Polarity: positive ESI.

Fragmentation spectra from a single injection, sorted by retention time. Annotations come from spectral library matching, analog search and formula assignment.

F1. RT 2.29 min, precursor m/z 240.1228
240.123 [999] (precursor) | 222.113 [29] (C12H16NO3+ (loss of H2O)) | 195.121 [62] | 194.118 [693] (C11H16NO2+ (loss of CH2O2)) | 126.055 [133] (C6H8NO2+ (loss of C6H10O2)) | 89.060 [68] (C4H9O2+ (loss of C8H9NO2))
-> Ion C12H18NO4+, likely [M+H]+ of C12H17NO4; structure open.

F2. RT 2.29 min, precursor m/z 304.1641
304.166 [253] (precursor) | 287.139 [142] (C16H19N2O3+ (loss of NH3)) | 269.175 [559] | 251.164 [184] | 241.071 [75] | 239.000 [178] | 236.029 [161] | 233.154 [218] | 205.097 [674] (C11H13N2O2+ (loss of C5H9NO)) | 197.045 [382] | 188.071 [966] (C11H10NO2+ (loss of C5H12N2O)) | 159.092 [279] (C10H11N2+ (loss of C6H11NO3)) | 147.115 [60] | 144.081 [149] (C10H10N+ (loss of C6H12N2O3)) | 130.065 [64] (C9H8N+ (loss of C7H14N2O3)) | 120.081 [75] (C8H10N+ (loss of C8H12N2O3)) | 110.071 [128] (C5H8N3+ (loss of C11H14O3)) | 107.085 [69] | 86.096 [421] (C5H12N+) | 84.081 [131] (C5H10N+) | 72.081 [999] (C4H10N+) | 70.066 [60] (C4H8N+)
-> Formula C16H21N3O3, ion [M+H]+. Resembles Val-trp (CC(C)C(N)C(=O)NC(Cc1c[nH]c2ccccc12)C(=O)O) but not peak for peak; possibly an isomer.

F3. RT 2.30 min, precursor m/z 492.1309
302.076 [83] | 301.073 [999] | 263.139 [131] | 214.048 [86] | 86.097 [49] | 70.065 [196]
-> No confident match or formula.

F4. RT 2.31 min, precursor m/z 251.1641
251.164 [999] (precursor) | 241.039 [338] | 233.154 [496] (C15H21O2+ (loss of H2O)) | 223.028 [303] | 215.143 [230] (C15H19O+ (loss of 2 H2O)) | 207.138 [208] (C13H19O2+ (loss of C2H4O)) | 205.159 [309] (C14H21O+ (loss of CH2O2)) | 193.122 [288] (C12H17O2+ (loss of C3H6O)) | 187.148 [230] (C14H19+ (loss of CH2O2 + H2O)) | 175.112 [229] (C12H15O+ (loss of C3H8O2)) | 173.133 [412] (C13H17+ (loss of C2H6O3)) | 163.112 [217] (C11H15O+ (loss of C4H8O2)) | 159.117 [206] (C12H15+ (loss of C3H8O3)) | 147.117 [227] (C11H15+ (loss of C4H8O3)) | 145.101 [314] (C11H13+ (loss of C4H10O3)) | 133.101 [469] (C10H13+ (loss of C5H10O3)) | 119.086 [225] (C9H11+ (loss of C6H12O3)) | 107.086 [429] (C8H11+ (loss of C7H12O3)) | 105.070 [315] (C8H9+ (loss of C7H14O3)) | 95.086 [519] (C7H11+ (loss of C8H12O3)) | 93.070 [346] (C7H9+ (loss of C8H14O3)) | 81.070 [426] (C6H9+ (loss of C9H14O3))
-> Ion formula C15H23O3+; adduct and structure open.

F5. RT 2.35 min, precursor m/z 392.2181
392.217 [69] (precursor) | 279.134 [556] (C14H19N2O4+ (loss of C6H11NO)) | 233.096 [72] (C17H13O+ (loss of C3H17N3O4)) | 211.144 [79] (C11H19N2O2+ (loss of C9H11NO3)) | 185.092 [87] (C8H13N2O3+) | 183.150 [96] (C10H19N2O+) | 181.097 [93] (C9H13N2O2+) | 167.082 [231] (C8H11N2O2+) | 166.086 [138] (C9H12NO2+) | 150.027 [82] | 149.023 [591] (C8H5O3+) | 132.102 [166] (C6H14NO2+) | 120.081 [156] (C8H10N+) | 116.071 [100] (C5H10NO2+) | 110.071 [78] (C5H8N3+) | 104.053 [68] | 86.097 [446] (C5H12N+) | 84.081 [91] (C5H10N+) | 84.045 [77] (C4H6NO+) | 72.081 [126] (C4H10N+) | 71.086 [78] (C5H11+) | 70.065 [999] (C4H8N+)
-> Ion C20H30N3O5+, likely [M+H]+ of C20H29N3O5; structure open.
Chance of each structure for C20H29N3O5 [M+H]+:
  0.06 Leu-Pro-Tyr, CC(C)CC(N)C(=O)N1CCCC1C(=O)NC(Cc1ccc(O)cc1)C(=O)O
  0.03 Ile-Pro-Tyr, CCC(C)C(N)C(=O)N1CCCC1C(=O)NC(Cc1ccc(O)cc1)C(=O)O
  0.03 Leu-Tyr-Pro, CC(C)CC(N)C(=O)NC(Cc1ccc(O)cc1)C(=O)N1CCCC1C(=O)O
  0.88 other

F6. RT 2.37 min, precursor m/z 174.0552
150.014 [178] | 146.060 [999] (C9H8NO+ (loss of CO)) | 130.040 [48] | 128.050 [42] (C9H6N+ (loss of CH2O2)) | 122.019 [106] | 86.097 [85]
-> Ion C10H8NO2+, likely [M+H]+ of C10H7NO2; structure open.
Chance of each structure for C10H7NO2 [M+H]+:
  0.24 2-quinolinecarboxylic acid, O=C(O)c1ccc2ccccc2n1
  0.76 other

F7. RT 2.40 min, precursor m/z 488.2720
358.162 [61] (C15H24N3O7+ (loss of C6H14N2O)) | 357.179 [54] | 261.146 [54] (C11H21N2O5+) | 246.145 [229] (C10H20N3O4+) | 243.134 [180] (C11H19N2O4+) | 229.118 [170] (C10H17N2O4+) | 228.136 [93] | 215.139 [269] (C10H19N2O3+) | 212.092 [124] (C10H14NO4+) | 200.139 [245] (C9H18N3O2+) | 187.108 [79] (C8H15N2O3+) | 183.113 [70] (C9H15N2O2+) | 166.086 [60] (C9H12NO2+) | 132.102 [68] (C6H14NO2+) | 120.081 [81] (C8H10N+) | 102.055 [73] (C4H8NO2+) | 87.056 [93] (C3H7N2O+) | 86.097 [999] (C5H12N+) | 84.081 [87] (C5H10N+) | 84.045 [71] (C4H6NO+) | 72.081 [119] (C4H10N+) | 70.065 [99] (C4H8N+)
-> Ion C21H38N5O8+, likely [M+H]+ of C21H37N5O8; structure open.

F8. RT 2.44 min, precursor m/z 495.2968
495.297 [999] (precursor) | 478.270 [79] (C28H36N3O4+ (loss of NH3)) | 467.273 [37] | 466.270 [225] (C27H36N3O4+ (loss of CH3N)) | 452.255 [100] (C26H34N3O4+ (loss of C2H5N)) | 421.212 [73] (C25H29N2O4+ (loss of C3H10N2)) | 350.176 [46] (C22H24NO3+ (loss of C6H15N3O)) | 271.096 [70] (C16H15O4+) | 253.086 [53] (C16H13O3+) | 225.091 [105] (C15H13O2+) | 213.091 [55] (C14H13O2+) | 155.118 [209] (C8H15N2O+) | 129.139 [83] (C7H17N2+) | 113.071 [39] (C5H9N2O+) | 112.112 [286] (C7H14N+) | 110.096 [29] (C7H12N+) | 100.076 [221] (C5H10NO+) | 98.097 [91] (C6H12N+) | 84.081 [160] (C5H10N+) | 72.081 [34] (C4H10N+) | 58.066 [34] (C3H8N+) | 56.050 [51] (C3H6N+)
-> Ion C28H39N4O4+, likely [M+H]+ of C28H38N4O4; structure open.
Chance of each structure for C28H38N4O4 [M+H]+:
  0.18 O=C1CC2NCCCNCCCCN(CCCN1)C(=O)CCc1ccc(O)c(c1)Oc1ccc2cc1 (in silico)
  0.82 other

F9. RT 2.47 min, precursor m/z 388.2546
371.228 [219] (C16H35O9+ (loss of NH3)) | 230.155 [65] | 219.134 [96] | 177.112 [198] (C8H17O4+) | 171.113 [92] | 159.114 [66] | 143.118 [196] | 133.086 [685] (C6H13O3+) | 89.060 [999] (C4H9O2+) | 86.097 [809] | 84.081 [118] | 72.081 [57] | 70.065 [54]
-> Ion formula C16H38NO9+; adduct and structure open.

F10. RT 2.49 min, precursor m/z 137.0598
137.060 [999] (precursor) | 128.951 [69] | 119.049 [507] (C8H7O+ (loss of H2O)) | 109.065 [52] (C7H9O+ (loss of CO)) | 91.054 [764] (C7H7+ (loss of CH2O2)) | 81.070 [33] (C6H9+ (loss of C2O2)) | 55.935 [38]
-> Ion formula C8H9O2+; adduct and structure open.

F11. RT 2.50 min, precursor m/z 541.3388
541.339 [686] (precursor) | 377.255 [136] (C20H33N4O3+ (loss of C10H12O2)) | 362.244 [75] (C20H32N3O3+ (loss of C10H13NO2)) | 319.202 [82] (C18H27N2O3+) | 248.128 [165] (C14H18NO3+) | 247.144 [66] (C14H19N2O2+) | 206.118 [57] (C12H16NO2+) | 192.074 [47] | 191.070 [999] (C11H11O3+) | 155.118 [73] (C8H15N2O+) | 151.075 [98] (C9H11O2+) | 129.139 [262] (C7H17N2+) | 112.112 [327] (C7H14N+) | 98.096 [77] (C6H12N+) | 84.081 [64] (C5H10N+)
-> Ion C30H45N4O5+, likely [M+H]+ of C30H44N4O5; structure open.

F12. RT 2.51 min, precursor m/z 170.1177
170.117 [765] (precursor) | 153.091 [182] (C9H13O2+ (loss of NH3)) | 152.107 [134] (C9H14NO+ (loss of H2O)) | 142.123 [344] | 135.080 [436] (C9H11O+ (loss of H2O + NH3)) | 125.096 [866] (C8H13O+ (loss of CH3NO)) | 124.974 [152] | 124.112 [464] (C8H14N+ (loss of CH2O2)) | 109.101 [127] | 107.086 [922] (C8H11+ (loss of CH5NO2)) | 106.963 [262] | 100.112 [173] (C6H14N+ (loss of C3H2O2)) | 97.101 [999] (C7H13+ (loss of C2H3NO2)) | 93.070 [228] (C7H9+ (loss of C2H7NO2)) | 89.071 [429] | 88.953 [722] | 83.086 [788] (C6H11+ (loss of C3H5NO2)) | 81.070 [165] (C6H9+ (loss of C3H7NO2)) | 79.054 [366] (C6H7+ (loss of C3H9NO2)) | 72.045 [311] (C3H6NO+ (loss of C6H10O)) | 67.055 [220] (C5H7+ (loss of C4H9NO2)) | 55.055 [414] (C4H7+ (loss of C5H9NO2))
-> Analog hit: Azelaic acid | O=C(O)CCCCCCCC(=O)O | [M+H-H2O]+ | delta -0.9840 | +HN -O. 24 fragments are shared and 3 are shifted. That gives C9H16NO2+. The scaffold is a hypothesis.

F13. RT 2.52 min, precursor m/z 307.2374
307.235 [178] (precursor) | 182.118 [93] (C10H16NO2+ (loss of C8H15N)) | 178.159 [168] (C12H20N+ (loss of C6H11NO2)) | 147.113 [110] (C6H15N2O2+ (loss of C12H16)) | 130.087 [137] (C6H12NO2+ (loss of C12H19N)) | 129.102 [45] (C6H13N2O+ (loss of C12H18O)) | 110.071 [52] | 86.097 [999] (C5H12N+) | 84.081 [348] (C5H10N+) | 72.081 [108] (C4H10N+) | 70.065 [155] (C4H8N+)
-> Ion formula C18H31N2O2+; adduct and structure open.

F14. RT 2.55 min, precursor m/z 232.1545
214.144 [999] (C11H20NO3+ (loss of H2O)) | 196.133 [621] (C11H18NO2+ (loss of 2 H2O)) | 86.097 [156] (C5H12N+ (loss of C6H10O4)) | 72.081 [137] (C4H10N+ (loss of C7H12O4)) | 62.061 [193] (C2H8NO+ (loss of C9H14O3))
-> Ion formula C11H22NO4+; adduct and structure open. Class: Hydroxy acids and derivatives.

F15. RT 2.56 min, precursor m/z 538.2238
459.270 [210] | 458.265 [999] (C25H36N3O5+ (loss of SO3)) | 439.963 [54] | 435.173 [60] | 310.211 [68] | 294.218 [232] (C16H28N3O2+) | 277.191 [60] (C16H25N2O2+) | 222.113 [548] (C12H16NO3+) | 221.129 [54] (C12H17N2O2+) | 206.117 [386] (C12H16NO2+) | 201.124 [59] (C9H17N2O3+) | 165.055 [57] (C9H9O3+) | 136.076 [84] (C8H10NO+) | 129.102 [61] (C6H13N2O+) | 120.081 [74] (C8H10N+) | 114.067 [55] (C4H8N3O+) | 110.072 [76] (C5H8N3+) | 86.097 [368] (C5H12N+) | 84.081 [91] (C5H10N+) | 74.060 [68] (C3H8NO+) | 72.081 [699] (C4H10N+) | 70.066 [333] (C4H8N+)
-> Ion C25H36N3O8S+, likely [M+H]+ of C25H35N3O8S; structure open.

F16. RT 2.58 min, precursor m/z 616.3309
371.191 [136] | 353.181 [64] | 294.145 [167] (C14H20N3O4+) | 243.134 [87] | 242.150 [201] (C11H20N3O3+) | 229.118 [65] (C10H17N2O4+) | 227.066 [66] (C9H11N2O5+) | 226.083 [76] | 225.124 [267] (C11H17N2O3+) | 224.140 [188] (C11H18N3O2+) | 214.155 [235] (C10H20N3O2+) | 197.129 [650] (C10H17N2O2+) | 196.144 [389] (C10H18N3O+) | 169.133 [74] (C9H17N2O+) | 136.076 [101] (C8H10NO+) | 129.066 [81] (C5H9N2O2+) | 102.055 [439] (C4H8NO2+) | 86.097 [999] (C5H12N+) | 84.045 [414] (C4H6NO+) | 83.060 [70] (C4H7N2+) | 72.081 [97] (C4H10N+) | 70.065 [266] (C4H8N+)
-> Ion C26H46N7O10+, likely [M+H]+ of C26H45N7O10; structure open.

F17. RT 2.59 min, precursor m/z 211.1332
193.123 [311] (C12H17O2+ (loss of H2O)) | 175.148 [402] | 175.112 [91] (C12H15O+ (loss of 2 H2O)) | 165.128 [209] (C11H17O+ (loss of CH2O2)) | 151.112 [70] (C10H15O+ (loss of C2H4O2)) | 148.121 [60] | 147.117 [849] (C11H15+ (loss of CH2O2 + H2O)) | 135.117 [104] (C10H15+ (loss of C2H4O3)) | 133.101 [999] (C10H13+ (loss of C2H6O3)) | 124.076 [239] | 123.080 [58] (C8H11O+ (loss of C4H8O2)) | 119.085 [351] (C9H11+ (loss of C3H8O3)) | 107.086 [333] (C8H11+ (loss of C4H8O3)) | 105.070 [91] (C8H9+ (loss of C4H10O3)) | 98.060 [61] | 91.054 [56] (C7H7+ (loss of C5H12O3)) | 88.953 [60] | 86.097 [89] | 81.070 [65] (C6H9+ (loss of C6H10O3)) | 74.072 [60] | 70.065 [75] | 69.070 [57] (C5H9+ (loss of C7H10O3))
-> Ion C12H19O3+, likely [M+H]+ of C12H18O3; structure open.

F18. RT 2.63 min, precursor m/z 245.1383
227.128 [124] (C12H19O4+ (loss of H2O)) | 209.117 [80] (C12H17O3+ (loss of 2 H2O)) | 191.107 [246] (C12H15O2+ (loss of 3 H2O)) | 181.122 [157] (C11H17O2+ (loss of CH2O2 + H2O)) | 163.112 [236] (C11H15O+ (loss of CH6O4)) | 149.096 [67] (C10H13O+ (loss of C2H8O4)) | 146.118 [44] | 145.101 [49] (C11H13+ (loss of CH8O5)) | 135.117 [43] (C10H15+ (loss of C2H6O5)) | 122.105 [46] | 121.101 [999] (C9H13+ (loss of C3H8O5)) | 119.086 [57] (C9H11+ (loss of C3H10O5)) | 86.097 [84] | 72.081 [66]
-> Ion C12H21O5+, likely [M+H]+ of C12H20O5; structure open.

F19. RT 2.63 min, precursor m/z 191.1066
191.107 [267] (precursor) | 173.096 [78] (C12H13O+ (loss of H2O)) | 167.977 [79] | 164.116 [52] | 163.112 [999] (C11H15O+ (loss of CO)) | 149.096 [220] (C10H13O+ (loss of C2H2O)) | 146.060 [453] | 145.101 [306] (C11H13+ (loss of CH2O2)) | 139.982 [51] | 135.117 [413] (C10H15+ (loss of C2O2)) | 131.086 [351] (C10H11+ (loss of C2H4O2)) | 121.101 [71] (C9H13+ (loss of C3H2O2)) | 119.086 [185] (C9H11+ (loss of C3H4O2)) | 117.070 [50] (C9H9+ (loss of C3H6O2)) | 107.085 [121] (C8H11+ (loss of C4H4O2)) | 93.070 [147] (C7H9+ (loss of C5H6O2)) | 91.054 [65] (C7H7+ (loss of C5H8O2)) | 79.054 [117] (C6H7+ (loss of C6H8O2)) | 67.055 [70] (C5H7+ (loss of C7H8O2))
-> Ion formula C12H15O2+; adduct and structure open.

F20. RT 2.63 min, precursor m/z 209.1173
209.117 [44] (precursor) | 191.107 [386] (C12H15O2+ (loss of H2O)) | 163.112 [725] (C11H15O+ (loss of CH2O2)) | 149.096 [235] (C10H13O+ (loss of C2H4O2)) | 145.101 [174] (C11H13+ (loss of CH2O2 + H2O)) | 135.117 [219] (C10H15+ (loss of C2H2O3)) | 131.086 [121] (C10H11+ (loss of C2H6O3)) | 122.105 [41] | 121.101 [999] (C9H13+ (loss of C3H4O3)) | 120.081 [46] | 119.086 [129] (C9H11+ (loss of C3H6O3)) | 107.086 [72] (C8H11+ (loss of C4H6O3)) | 93.070 [79] (C7H9+ (loss of C5H8O3)) | 84.960 [59] | 79.054 [59] (C6H7+ (loss of C6H10O3))
-> Ion formula C12H17O3+; adduct and structure open.

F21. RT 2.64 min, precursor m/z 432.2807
415.254 [117] (C18H39O10+ (loss of NH3)) | 255.150 [59] | 177.112 [181] (C8H17O4+) | 170.060 [65] (C11H8NO+) | 159.091 [103] | 133.086 [654] (C6H13O3+) | 120.081 [78] | 110.072 [73] | 89.060 [999] (C4H9O2+) | 86.097 [562] | 84.081 [79] | 72.081 [205] | 70.065 [239]
-> Ion formula C18H42NO10+; adduct and structure open.

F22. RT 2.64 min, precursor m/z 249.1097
249.110 [999] (precursor) | 231.138 [41] | 196.141 [31] | 195.138 [102] | 177.127 [58] | 149.132 [40] | 136.120 [162] | 135.117 [648] (C10H15+ (loss of C2H3NaO4)) | 133.101 [48] (C10H13+ (loss of C2H5NaO4)) | 125.060 [29] (C7H9O2+ (loss of C5H9NaO2)) | 93.070 [33] (C7H9+ (loss of C5H9NaO4)) | 79.054 [26] (C6H7+ (loss of C6H11NaO4))
-> Ion formula C12H18NaO4+; adduct and structure open. This ion alone may not settle the call.

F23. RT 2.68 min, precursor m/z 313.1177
313.118 [772] (precursor) | 285.101 [59] | 248.899 [44] | 188.071 [333] (C11H10NO2+ (loss of C6H7NO2)) | 184.061 [354] (C8H10NO4+ (loss of C9H7N)) | 170.060 [70] (C11H8NO+ (loss of C6H9NO3)) | 146.060 [256] (C9H8NO+ (loss of C8H9NO3)) | 144.081 [49] (C10H10N+ (loss of C7H7NO4)) | 138.055 [123] (C7H8NO2+ (loss of C10H9NO2)) | 136.039 [46] (C7H6NO2+ (loss of C10H11NO2)) | 130.087 [71] | 130.065 [68] (C9H8N+ (loss of C8H9NO4)) | 126.055 [999] (C6H8NO2+ (loss of C11H9NO2)) | 114.066 [46] | 86.097 [68] | 72.081 [58] (C4H10N+) | 70.065 [66] (C4H8N+)
-> Ion C17H17N2O4+, likely [M+H]+ of C17H16N2O4; structure open.
Chance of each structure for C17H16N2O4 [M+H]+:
  0.50 Calipyridone C, Cc1cc(O)cc(=O)n1C(Cc1c[nH]c2ccccc12)C(=O)O
  0.03 2-(2,6-dihydroxyanilino)-3-(1H-indol-3-yl)propanoic acid, O=C(O)C(Cc1c[nH]c2ccccc12)Nc1c(O)cccc1O
  0.47 other

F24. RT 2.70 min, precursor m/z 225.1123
225.110 [72] (precursor) | 194.118 [96] | 189.092 [106] (C12H13O2+ (loss of 2 H2O)) | 179.107 [376] (C11H15O2+ (loss of CH2O2)) | 165.091 [294] (C10H13O2+ (loss of C2H4O2)) | 161.096 [331] (C11H13O+ (loss of CH2O2 + H2O)) | 147.081 [57] (C10H11O+ (loss of C2H6O3)) | 137.096 [303] (C9H13O+ (loss of C3H4O3)) | 133.101 [256] (C10H13+ (loss of C2H4O4)) | 125.060 [67] (C7H9O2+ (loss of C5H8O2)) | 119.086 [999] (C9H11+ (loss of C3H6O4)) | 117.070 [79] (C9H9+ (loss of C3H8O4)) | 91.054 [108] (C7H7+ (loss of C5H10O4))
-> Ion C12H17O4+, likely [M+H]+ of C12H16O4; structure open.

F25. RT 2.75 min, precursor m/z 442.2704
442.271 [505] (precursor) | 425.244 [60] (C25H33N2O4+ (loss of NH3)) | 294.217 [56] (C16H28N3O2+ (loss of C9H8O2)) | 277.190 [73] (C16H25N2O2+ (loss of C9H11NO2)) | 276.207 [72] (C16H26N3O+ (loss of C9H10O3)) | 220.133 [71] (C13H18NO2+) | 207.121 [71] | 206.118 [999] (C12H16NO2+) | 205.134 [189] (C12H17N2O+) | 149.060 [57] (C9H9O2+) | 107.049 [140] (C7H7O+) | 72.081 [434] (C4H10N+)
-> Ion C25H36N3O4+, likely [M+H]+ of C25H35N3O4; structure open.
Chance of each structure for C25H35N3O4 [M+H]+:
  0.17 NCCCCN(CCCNC(=O)CCc1ccc(O)cc1)C(=O)CCc1ccc(O)cc1 (in silico)
  0.03 O=C(CCc1ccc(O)cc1)NCCCCNCCCNC(=O)CCc1ccc(O)cc1 (in silico)
  0.80 other
